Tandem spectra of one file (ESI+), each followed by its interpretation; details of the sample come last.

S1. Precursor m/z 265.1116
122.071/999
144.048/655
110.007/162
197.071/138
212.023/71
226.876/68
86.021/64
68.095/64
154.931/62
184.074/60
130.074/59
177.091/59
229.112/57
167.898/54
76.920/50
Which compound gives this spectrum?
Ion formula C12H17N4OS+; adduct and structure open. Class: Diazines. (p = 0.95). RT 23.2 min.
Peak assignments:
122.071: C6H8N3+ (loss of C6H9NOS)
144.048: C6H10NOS+ (loss of C6H7N3)

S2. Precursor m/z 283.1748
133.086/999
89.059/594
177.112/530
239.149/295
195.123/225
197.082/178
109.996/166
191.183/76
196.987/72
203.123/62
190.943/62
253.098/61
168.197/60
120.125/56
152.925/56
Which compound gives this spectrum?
C12H26O7, [M+H]+: Hexaethylene glycol or an isomer (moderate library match). OCCOCCOCCOCCOCCOCCO. RT 4.0 min.
Peak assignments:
89.059: C4H9O2+ (loss of C8H18O5)
133.086: C6H13O3+ (loss of C6H14O4)
177.112: C8H17O4+ (loss of C4H10O3)
195.123: C8H19O5+ (loss of C4H8O2)
239.149: C10H23O6+ (loss of C2H4O)

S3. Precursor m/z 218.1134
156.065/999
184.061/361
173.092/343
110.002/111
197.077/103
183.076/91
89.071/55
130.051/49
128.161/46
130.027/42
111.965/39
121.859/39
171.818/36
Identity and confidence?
C8H16N3O4+; most likely C8H15N3O4 as [M+H]+. No structure assigned. (p = 0.99). RT 8.6 min.
Structure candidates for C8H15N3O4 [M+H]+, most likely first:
Alanyl-l-glutamine, CC(N)C(=O)NC(CCC(N)=O)C(=O)O, p=0.06
CC(NC(CCC(N)=O)C(=O)O)C(N)=O, p=0.05
something else, p=0.89
Peak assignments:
89.071: C3H9N2O+ (loss of C5H7NO3)
156.065: C7H10NO3+ (loss of CH6N2O)
173.092: C7H13N2O3+ (loss of CH3NO)
183.076: C8H11N2O3+ (loss of H2O + NH3)

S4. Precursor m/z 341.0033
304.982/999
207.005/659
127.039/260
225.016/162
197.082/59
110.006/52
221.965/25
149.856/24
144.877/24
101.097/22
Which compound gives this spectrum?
C6H15O12P2+; most likely C6H14O12P2 as [M+H]+. No structure assigned. Class: Organooxygen compounds. (p = 0.98). RT 15.7 min.
Structure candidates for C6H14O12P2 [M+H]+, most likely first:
Fosfructose, O=P(O)(O)OCC1OC(O)(COP(=O)(O)O)C(O)C1O, p=0.38
1,6-di-O-phosphono-fructose, O=C(COP(=O)(O)O)C(O)C(O)C(O)COP(=O)(O)O, p=0.14
O=P(O)(O)OCC1OC(O)C(O)C(OP(=O)(O)O)C1O, p=0.09
glucose 1,6-bisphosphate, O=CC(OP(=O)(O)O)C(O)C(O)C(O)COP(=O)(O)O, p=0.08
O=P(O)(O)OCC1OC(O)(CO)C(OP(=O)(O)O)C1O, p=0.06
something else, p=0.25
Peak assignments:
127.039: C6H7O3+
304.982: C6H11O10P2+ (loss of 2 H2O)

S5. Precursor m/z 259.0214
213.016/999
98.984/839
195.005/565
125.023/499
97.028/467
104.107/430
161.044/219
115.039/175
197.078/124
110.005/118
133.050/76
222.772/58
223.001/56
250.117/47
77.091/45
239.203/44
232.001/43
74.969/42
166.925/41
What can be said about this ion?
C6H12O9P+; most likely C6H11O9P as [M+H]+. No structure assigned. (p = 0.91). RT 15.0 min.
Structure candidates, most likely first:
O=C(O)C(O)CC(O)C(=O)COP(=O)(O)O as [M+H]+ (in silico), p=0.10
6-O-phosphono-glucono-1,5-lactone, O=C1OC(COP(=O)(O)O)C(O)C(O)C1O as [M+H]+, p=0.07
6-phosphogluconic acid, O=C(O)C(O)C(O)C(O)C(O)COP(=O)(O)O as [M+H-H2O]+, p=0.03
something else, p=0.80
Peak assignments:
97.028: C5H5O2+ (loss of CH7O7P)
98.984: H4O4P+ (loss of C6H8O5)
115.039: C5H7O3+ (loss of CH5O6P)
125.023: C6H5O3+ (loss of H7O6P)
133.050: C5H9O4+ (loss of CH3O5P)
161.044: C6H9O5+ (loss of H3PO4)
195.005: C5H8O6P+ (loss of CH2O2 + H2O)
213.016: C5H10O7P+ (loss of CH2O2)
223.001: C6H8O7P+ (loss of 2 H2O)

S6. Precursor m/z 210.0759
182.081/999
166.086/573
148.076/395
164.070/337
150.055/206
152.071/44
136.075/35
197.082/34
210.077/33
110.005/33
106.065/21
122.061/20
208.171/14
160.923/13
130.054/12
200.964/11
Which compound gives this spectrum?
C10H12NO4+; most likely C10H11NO4 as [M+H]+. No structure assigned. (p = 0.92). RT 13.4 min.
Peak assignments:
148.076: C9H10NO+ (loss of CH2O3)
150.055: C8H8NO2+ (loss of C2H4O2)
152.071: C8H10NO2+ (loss of C2H2O2)
164.070: C9H10NO2+ (loss of CH2O2)
166.086: C9H12NO2+ (loss of CO2)
182.081: C9H12NO3+ (loss of CO)
210.077: C10H12NO4+ precursor

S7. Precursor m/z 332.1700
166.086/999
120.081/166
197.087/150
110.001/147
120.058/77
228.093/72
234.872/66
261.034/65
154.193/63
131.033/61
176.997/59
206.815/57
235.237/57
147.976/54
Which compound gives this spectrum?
No annotation. RT 7.6 min.

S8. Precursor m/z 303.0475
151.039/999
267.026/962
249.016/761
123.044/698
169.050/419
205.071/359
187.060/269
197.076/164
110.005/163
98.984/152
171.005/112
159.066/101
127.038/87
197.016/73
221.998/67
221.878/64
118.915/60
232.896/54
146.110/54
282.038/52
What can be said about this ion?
C8H16O10P+; most likely C8H15O10P as [M+H]+. No structure assigned. (p = 0.95). RT 13.9 min.
Structure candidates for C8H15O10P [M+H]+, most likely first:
O=C(O)CC1OC(COP(=O)(O)O)C(O)C(O)C1O, p=0.09
O=C(O)C(=O)CC(O)CC(O)C(O)COP(=O)(O)O (in silico), p=0.04
something else, p=0.87
Peak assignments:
98.984: H4O4P+
123.044: C7H7O2+ (loss of CH9O8P)
127.038: C6H7O3+ (loss of C2H9O7P)
151.039: C8H7O3+ (loss of H9O7P)
159.066: C7H11O4+ (loss of CH5O6P)
171.005: C3H8O6P+ (loss of C5H8O4)
205.071: C8H13O6+ (loss of H3PO4)
249.016: C8H10O7P+ (loss of 3 H2O)
267.026: C8H12O8P+ (loss of 2 H2O)

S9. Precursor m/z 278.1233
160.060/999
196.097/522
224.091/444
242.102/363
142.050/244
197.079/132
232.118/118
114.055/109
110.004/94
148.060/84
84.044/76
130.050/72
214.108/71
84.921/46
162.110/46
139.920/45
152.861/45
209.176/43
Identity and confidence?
C11H20NO7+; most likely C11H19NO7 as [M+H]+. No structure assigned. Class: Carboxylic acids and derivatives. (p = 0.95). RT 11.6 min.
Peak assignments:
84.044: C4H6NO+ (loss of C7H14O6)
114.055: C5H8NO2+ (loss of C6H12O5)
130.050: C5H8NO3+ (loss of C6H12O4)
142.050: C6H8NO3+ (loss of C5H12O4)
148.060: C5H10NO4+ (loss of C6H10O3)
160.060: C6H10NO4+ (loss of C5H10O3)
196.097: C10H14NO3+ (loss of CH6O4)
224.091: C11H14NO4+ (loss of 3 H2O)
232.118: C10H18NO5+ (loss of CH2O2)
242.102: C11H16NO5+ (loss of 2 H2O)

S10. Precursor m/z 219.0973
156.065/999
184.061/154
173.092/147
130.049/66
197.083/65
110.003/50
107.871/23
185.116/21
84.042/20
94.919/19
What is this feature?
C8H15N2O5+; most likely C8H14N2O5 as [M+H]+. No structure assigned. Class: Carboxylic acids and derivatives. (p = 0.97). RT 10.4 min.
Peak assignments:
130.049: C5H8NO3+ (loss of C3H7NO2)
156.065: C7H10NO3+ (loss of CH5NO2)
173.092: C7H13N2O3+ (loss of CH2O2)
184.061: C8H10NO4+ (loss of H2O + NH3)

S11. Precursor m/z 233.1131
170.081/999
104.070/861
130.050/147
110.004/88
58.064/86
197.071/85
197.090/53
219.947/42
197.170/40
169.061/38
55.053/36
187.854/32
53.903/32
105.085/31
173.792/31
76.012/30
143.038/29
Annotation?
C9H17N2O5+; most likely C9H16N2O5 as [M+H]+. No structure assigned. Class: Carboxylic acids and derivatives. (p = 0.98). RT 11.0 min.
Structure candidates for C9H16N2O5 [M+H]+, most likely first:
gamma-Glutamyl-2-aminobutyric acid, CCC(NC(=O)CCC(N)C(=O)O)C(=O)O, p=0.12
something else, p=0.88
Peak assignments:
58.064: C3H8N+ (loss of C6H9NO5)
104.070: C4H10NO2+ (loss of C5H7NO3)
130.050: C5H8NO3+ (loss of C4H9NO2)
170.081: C8H12NO3+ (loss of CH5NO2)

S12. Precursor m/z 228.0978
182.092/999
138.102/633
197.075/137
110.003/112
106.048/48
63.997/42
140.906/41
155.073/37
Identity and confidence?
C9H14N3O4+; most likely C9H13N3O4 as [M+H]+. No structure assigned. Class: Carboxylic acids and derivatives. (p = 0.98). RT 9.8 min.
Structure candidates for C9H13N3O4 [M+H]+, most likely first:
O=C(O)CC(NCCc1c[nH]cn1)C(=O)O, p=0.13
2-(1-carboxyethylamino)-3-(1H-imidazol-5-yl)propanoic acid, CC(NC(Cc1cnc[nH]1)C(=O)O)C(=O)O, p=0.13
something else, p=0.74
Peak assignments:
138.102: C7H12N3+ (loss of C2H2O4)
182.092: C8H12N3O2+ (loss of CH2O2)

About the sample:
Source: Schizosaccharomyces pombe
Instrument: LTQ Orbitrap Classic (Thermo Scientific)
Material: cell extract
Project: MetaboLights MTBLS316 - GNPS Specific biomarkers for stochastic division patterns and starvation-induced quiescence under limited glucose levels in fission yeast
Keywords: Schizosaccharomyces pombe
MassIVE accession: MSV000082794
